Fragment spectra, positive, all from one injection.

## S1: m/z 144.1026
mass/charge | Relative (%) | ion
98.0958 | 64 | C6H12N+ (CH2O2 lost)
98.0585 | 6 | C5H8NO+ (C2H6O lost)
81.0692 | 100 | C6H9+ (CH5NO2 lost)
79.0538 | 19 | C6H7+ (CH7NO2 lost)
74.0222 | 5 | C2H4NO2+ (C5H10 lost)
65.0365 | 8 | 
56.0485 | 19 | C3H6N+ (C4H8O2 lost)
55.0534 | 97 | C4H7+ (C3H7NO2 lost)
44.0485 | 41 | C2H6N+
42.0326 | 11 | C2H4N+
Call: Ion formula C7H14NO2+; adduct and structure open. Class: Carboxylic acids and derivatives. It comes off at 1.4 min.

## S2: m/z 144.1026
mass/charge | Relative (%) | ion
112.0209 | 11 | 
79.0530 | 25 | C6H7+ (CH7NO2 lost)
68.0492 | 10 | C4H6N+ (C3H8O2 lost)
65.0382 | 5 | C5H5+ (C2H9NO2 lost)
55.9327 | 4 | 
55.0529 | 100 | C4H7+ (C3H7NO2 lost)
55.0177 | 14 | C3H3O+ (C4H11NO lost)
53.0377 | 33 | C4H5+ (C3H9NO2 lost)
44.0483 | 14 | C2H6N+
43.0403 | 10 | 
43.0175 | 9 | C2H3O+
41.0372 | 40 | 
Call: Ion formula C7H14NO2+; adduct and structure open. It comes off at 1.4 min.

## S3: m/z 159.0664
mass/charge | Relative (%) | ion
159.0645 | 24 | precursor
141.0541 | 85 | C7H9O3+ (H2O lost)
123.0430 | 39 | C7H7O2+ (2 H2O lost)
113.0589 | 33 | C6H9O2+ (CH2O2 lost)
96.9594 | 7 | 
95.0487 | 65 | C6H7O+ (CH2O2 + H2O lost)
85.0279 | 100 | C4H5O2+ (C3H6O2 lost)
71.0488 | 26 | C4H7O+ (C3H4O3 lost)
67.0530 | 23 | C5H7+ (C2H4O4 lost)
57.0329 | 16 | C3H5O+
55.0174 | 4 | C3H3O+
43.0176 | 8 | C2H3O+
41.0371 | 4 | 
Call: C7H11O4+; most likely C7H10O4 as [M+H]+. No structure assigned. It comes off at 1.4 min.

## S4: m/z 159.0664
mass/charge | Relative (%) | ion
77.0377 | 10 | C6H5+ (CH6O4 lost)
72.9367 | 6 | 
71.0493 | 17 | C4H7O+ (C3H4O3 lost)
67.0538 | 16 | C5H7+ (C2H4O4 lost)
65.0373 | 25 | C5H5+ (C2H6O4 lost)
57.0320 | 36 | 
55.9334 | 16 | 
55.0535 | 16 | C4H7+
55.0172 | 18 | C3H3O+
53.0374 | 15 | C4H5+
45.0332 | 5 | C2H5O+
44.9897 | 12 | 
43.0160 | 18 | 
41.0375 | 100 | C3H5+
Call: C7H11O4+; most likely C7H10O4 as [M+H]+. No structure assigned. It comes off at 1.4 min.

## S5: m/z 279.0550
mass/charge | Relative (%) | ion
197.0246 | 6 | C9H9O3S+ (CH6O4 lost)
171.0105 | 71 | C7H7O3S+
169.0322 | 9 | C4H9O7+
157.0483 | 14 | C7H9O4+
152.9991 | 29 | C7H5O2S+
143.0148 | 21 | C6H7O2S+
139.0378 | 100 | C7H7O3+
111.0428 | 94 | C6H7O2+
93.0320 | 11 | C6H5O+
83.0478 | 14 | C5H7O+
83.0113 | 11 | C4H3O2+
57.0687 | 10 | C4H9+
55.0530 | 6 | C4H7+
53.0374 | 7 | C4H5+
Call: C10H15O7S+; most likely C10H14O7S as [M+H]+. No structure assigned. It comes off at 1.5 min.

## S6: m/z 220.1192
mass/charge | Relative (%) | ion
220.1170 | 100 | precursor
202.1066 | 68 | C9H16NO4+ (H2O lost)
184.0964 | 32 | C9H14NO3+ (2 H2O lost)
159.0033 | 6 | 
142.0855 | 16 | C7H12NO2+ (C2H6O3 lost)
124.0747 | 17 | C7H10NO+ (C2H8O4 lost)
116.0326 | 10 | C4H6NO3+
103.0737 | 5 | C5H11O2+
98.0215 | 8 | 
90.0542 | 88 | C3H8NO2+
85.0636 | 14 | C5H9O+
73.0266 | 7 | 
72.0433 | 8 | C3H6NO+
57.0684 | 5 | 
Call: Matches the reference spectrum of pantothenic acid. Formula C9H17NO5, ion [M+H]+, structure CC(C)(CO)C(O)C(=O)NCCC(=O)O. Class: Organic oxygen compounds / Organooxygen compounds. It comes off at 1.5 min.

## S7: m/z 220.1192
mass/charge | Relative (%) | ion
142.0853 | 14 | C7H12NO2+ (C2H6O3 lost)
124.0748 | 15 | C7H10NO+ (C2H8O4 lost)
116.0325 | 11 | C4H6NO3+
103.0734 | 9 | 
98.0227 | 17 | C4H4NO2+
96.0800 | 9 | C6H10N+
90.0534 | 100 | C3H8NO2+
85.0633 | 12 | C5H9O+
72.0432 | 13 | C3H6NO+
67.0521 | 9 | 
57.0689 | 14 | C4H9+
45.0327 | 11 | C2H5O+
43.0171 | 13 | C2H3O+
41.0373 | 8 | C3H5+
Call: Level 2: pantothenic acid | C9H17NO5 | [M+H]+ | CC(C)(CO)C(O)C(=O)NCCC(=O)O. It comes off at 1.5 min.

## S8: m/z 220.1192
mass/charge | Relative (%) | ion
103.0733 | 13 | 
81.0568 | 17 | 
70.0279 | 33 | C3H4NO+
67.0539 | 44 | C5H7+
59.0481 | 18 | C3H7O+
57.0686 | 30 | C4H9+
56.0489 | 13 | 
56.0125 | 45 | C2H2NO+
55.0527 | 42 | 
55.0167 | 39 | C3H3O+
45.0328 | 22 | C2H5O+
43.0173 | 72 | C2H3O+
42.0326 | 27 | C2H4N+
41.0374 | 100 | C3H5+
Call: [M+H]+ of C9H17NO5. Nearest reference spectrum pantothenic acid, C(CNC(=O)C(O)C(C)(C)CO)C(=O)O; the fit is partial, so an isomer is as likely. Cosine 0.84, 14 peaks. It comes off at 1.5 min.

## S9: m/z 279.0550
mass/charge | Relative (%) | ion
197.0254 | 11 | C9H9O3S+ (CH6O4 lost)
189.0208 | 10 | C7H9O4S+ (C3H6O3 lost)
171.0107 | 73 | C7H7O3S+
169.0305 | 25 | C8H9O2S+
157.0485 | 15 | C7H9O4+
152.9993 | 26 | C7H5O2S+
143.0150 | 20 | C6H7O2S+
139.0377 | 100 | C7H7O3+
125.0042 | 7 | C6H5OS+
111.0433 | 56 | C6H7O2+
93.0328 | 10 | C6H5O+
83.0480 | 13 | C5H7O+
83.0120 | 13 | C4H3O2+
69.0326 | 11 | C4H5O+
Call: C10H15O7S+; most likely C10H14O7S as [M+H]+. No structure assigned. It comes off at 1.5 min.

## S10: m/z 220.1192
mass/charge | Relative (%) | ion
220.1158 | 62 | precursor
202.1076 | 55 | 
184.0963 | 65 | C9H14NO3+ (2 H2O lost)
174.0205 | 6 | 
166.0838 | 6 | 
156.0187 | 6 | 
124.0745 | 10 | C7H10NO+ (C2H8O4 lost)
116.0342 | 16 | C4H6NO3+
103.0742 | 6 | C5H11O2+
98.0232 | 21 | C4H4NO2+
90.0538 | 100 | C3H8NO2+
72.0433 | 16 | C3H6NO+
69.0702 | 6 | 
67.0519 | 7 | 
Call: C9H17NO5, seen as [M+H]+. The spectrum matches pantothenic acid, C(CNC(=O)C(O)C(C)(C)CO)C(=O)O (MSI level 2). Belongs to Organic oxygen compounds / Organooxygen compounds. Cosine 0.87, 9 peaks. It comes off at 1.5 min.

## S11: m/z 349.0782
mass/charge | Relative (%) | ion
349.0757 | 31 | precursor
331.0655 | 8 | C13H15O10+ (H2O lost)
313.0567 | 26 | 
303.0701 | 43 | C12H15O9+ (CH2O2 lost)
303.0089 | 6 | 
285.0599 | 16 | C12H13O8+ (CH2O2 + H2O lost)
178.0493 | 5 | 
175.0596 | 100 | C7H11O5+
157.0487 | 46 | C7H9O4+
139.0378 | 39 | C7H7O3+
129.0169 | 6 | C5H5O4+
111.0428 | 91 | C6H7O2+
83.0130 | 6 | C4H3O2+
Call: Tentative composition C13H17O11+. It comes off at 1.5 min.

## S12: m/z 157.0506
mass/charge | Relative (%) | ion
139.0378 | 17 | C7H7O3+ (H2O lost)
125.0217 | 7 | 
113.0218 | 27 | C5H5O3+ (C2H4O lost)
111.0429 | 100 | C6H7O2+ (CH2O2 lost)
101.0220 | 8 | C4H5O3+ (C3H4O lost)
85.0276 | 11 | C4H5O2+ (C3H4O2 lost)
83.0480 | 26 | C5H7O+ (C2H2O3 lost)
83.0119 | 50 | C4H3O2+ (C3H6O2 lost)
81.0319 | 4 | 
69.0329 | 5 | C4H5O+ (C3H4O3 lost)
55.0532 | 13 | C4H7+
53.0373 | 10 | C4H5+
43.0171 | 21 | 
Call: Level 3: related to the [M+H-H2O]+ ion of Monomethyl glutaric acid, COC(=O)CCCC(=O)O, with +CO (+27.9949 Da). Ion formula C7H9O4+. Treat the relationship as a lead only. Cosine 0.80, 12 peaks. May be an in-source fragment of S9. It comes off at 1.5 min.

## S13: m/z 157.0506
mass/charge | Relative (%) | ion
111.0430 | 66 | C6H7O2+ (CH2O2 lost)
93.0325 | 29 | C6H5O+ (CH2O2 + H2O lost)
85.0274 | 25 | C4H5O2+ (C3H4O2 lost)
83.0478 | 46 | C5H7O+ (C2H2O3 lost)
83.0122 | 100 | C4H3O2+ (C3H6O2 lost)
71.0114 | 10 | C3H3O2+ (C4H6O2 lost)
69.0328 | 18 | C4H5O+ (C3H4O3 lost)
65.0379 | 26 | C5H5+ (C2H4O4 lost)
57.0331 | 10 | C3H5O+
55.0526 | 60 | 
55.0164 | 24 | 
53.0377 | 17 | C4H5+
43.0169 | 33 | C2H3O+
41.0373 | 14 | C3H5+
Call: Ion formula C7H9O4+; adduct and structure open. May be an in-source fragment. It comes off at 1.5 min.

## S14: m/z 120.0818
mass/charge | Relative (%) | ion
120.0801 | 100 | precursor
118.0652 | 2 | 
103.0534 | 21 | C8H7+ (NH3 lost)
102.0123 | 2 | 
93.0685 | 11 | C7H9+ (HCN lost)
92.0574 | 1 | 
91.0531 | 8 | C7H7+ (CH3N lost)
77.0373 | 1 | C6H5+ (C2H5N lost)
55.0521 | 2 | 
Call: Ion formula C8H10N+; adduct and structure open. It comes off at 1.5 min.

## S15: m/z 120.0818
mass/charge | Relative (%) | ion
104.0471 | 30 | 
103.0553 | 12 | 
78.0450 | 13 | C6H6+•
77.0375 | 100 | C6H5+ (C2H5N lost)
66.0317 | 53 | 
65.0373 | 21 | C5H5+ (C3H5N lost)
51.0822 | 5 | 
51.0223 | 69 | C4H3+ (C4H7N lost)
41.0376 | 17 | C3H5+ (C5H5N lost)
Call: Ion formula C8H10N+; adduct and structure open. Class: Benzene and substituted derivatives. It comes off at 1.5 min.

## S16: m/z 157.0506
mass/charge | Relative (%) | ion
139.0378 | 18 | C7H7O3+ (H2O lost)
113.0220 | 35 | C5H5O3+ (C2H4O lost)
111.0430 | 100 | C6H7O2+ (CH2O2 lost)
101.0220 | 4 | C4H5O3+ (C3H4O lost)
93.0322 | 5 | C6H5O+ (CH2O2 + H2O lost)
85.0277 | 17 | C4H5O2+ (C3H4O2 lost)
83.0480 | 32 | C5H7O+ (C2H2O3 lost)
83.0119 | 49 | C4H3O2+ (C3H6O2 lost)
81.0320 | 6 | C5H5O+ (C2H4O3 lost)
67.0533 | 8 | C5H7+ (C2H2O4 lost)
55.0530 | 10 | C4H7+
55.0169 | 5 | C3H3O+
53.0377 | 5 | C4H5+
43.0167 | 14 | 
Call: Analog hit: Monomethyl glutaric acid | COC(=O)CCCC(=O)O | [M+H-H2O]+ | delta +27.9949 | +CO. That gives C7H9O4+. The link is tentative. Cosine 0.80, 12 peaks. May be an in-source fragment of S11. It comes off at 1.5 min.

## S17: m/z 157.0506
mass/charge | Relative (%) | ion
111.0431 | 48 | C6H7O2+ (CH2O2 lost)
93.0323 | 16 | C6H5O+ (CH2O2 + H2O lost)
85.0279 | 21 | C4H5O2+ (C3H4O2 lost)
83.0481 | 43 | C5H7O+ (C2H2O3 lost)
83.0120 | 100 | C4H3O2+ (C3H6O2 lost)
69.0331 | 11 | C4H5O+ (C3H4O3 lost)
67.0529 | 9 | C5H7+ (C2H2O4 lost)
65.0381 | 15 | C5H5+ (C2H4O4 lost)
57.0322 | 10 | C3H5O+
55.0535 | 37 | C4H7+
55.0166 | 22 | C3H3O+
53.0375 | 21 | C4H5+
43.0170 | 34 | C2H3O+
41.0373 | 8 | C3H5+
Call: Ion formula C7H9O4+; adduct and structure open. It comes off at 1.5 min.

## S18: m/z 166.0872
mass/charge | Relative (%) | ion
120.0802 | 7 | C8H10N+ phenylalanine immonium
105.0543 | 5 | 
103.0528 | 48 | C8H7+ (CH5NO2 lost)
93.0693 | 10 | C7H9+ (C2H3NO2 lost)
91.0528 | 28 | C7H7+ benzyl/tropylium
79.0529 | 13 | C6H7+ (C3H5NO2 lost)
77.0379 | 100 | C6H5+ phenyl
56.9634 | 5 | 
Call: Putatively Phenylalanine (C9H11NO2, [M+H]+): NC(Cc1ccccc1)C(=O)O. Class: Carboxylic acids and derivatives. It comes off at 1.6 min.

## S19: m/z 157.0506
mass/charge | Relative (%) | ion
157.0488 | 7 | precursor
139.0378 | 24 | C7H7O3+ (H2O lost)
113.0223 | 38 | C5H5O3+ (C2H4O lost)
111.0430 | 100 | C6H7O2+ (CH2O2 lost)
93.0324 | 7 | C6H5O+ (CH2O2 + H2O lost)
85.0278 | 13 | C4H5O2+ (C3H4O2 lost)
83.0481 | 41 | C5H7O+ (C2H2O3 lost)
83.0120 | 56 | C4H3O2+ (C3H6O2 lost)
81.0320 | 11 | C5H5O+ (C2H4O3 lost)
69.0330 | 4 | C4H5O+ (C3H4O3 lost)
67.0533 | 6 | C5H7+ (C2H2O4 lost)
55.0530 | 7 | C4H7+
55.0164 | 7 | 
43.0169 | 19 | 
Call: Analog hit: Monomethyl glutaric acid | COC(=O)CCCC(=O)O | [M+H-H2O]+ | delta +27.9949 | +CO. That gives C7H9O4+. The scaffold is a hypothesis. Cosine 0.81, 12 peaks. It comes off at 1.6 min.

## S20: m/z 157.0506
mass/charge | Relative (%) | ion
111.0431 | 40 | C6H7O2+ (CH2O2 lost)
93.0325 | 20 | C6H5O+ (CH2O2 + H2O lost)
85.0278 | 15 | C4H5O2+ (C3H4O2 lost)
83.0479 | 25 | C5H7O+ (C2H2O3 lost)
83.0119 | 100 | C4H3O2+ (C3H6O2 lost)
71.0116 | 4 | C3H3O2+ (C4H6O2 lost)
69.0324 | 13 | C4H5O+ (C3H4O3 lost)
65.0381 | 14 | C5H5+ (C2H4O4 lost)
55.0530 | 40 | C4H7+
55.0168 | 27 | C3H3O+
53.0375 | 30 | C4H5+
43.0170 | 34 | C2H3O+
41.0373 | 10 | C3H5+
Call: Ion formula C7H9O4+; adduct and structure open. It comes off at 1.6 min.

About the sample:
Organism: Aspergillus parvulus
Instrument: 6545 Q-TOF LC/MS
Sample: medium: potato dextrose agar; strain: IBT 22039; setting: agar plate screening
Dataset: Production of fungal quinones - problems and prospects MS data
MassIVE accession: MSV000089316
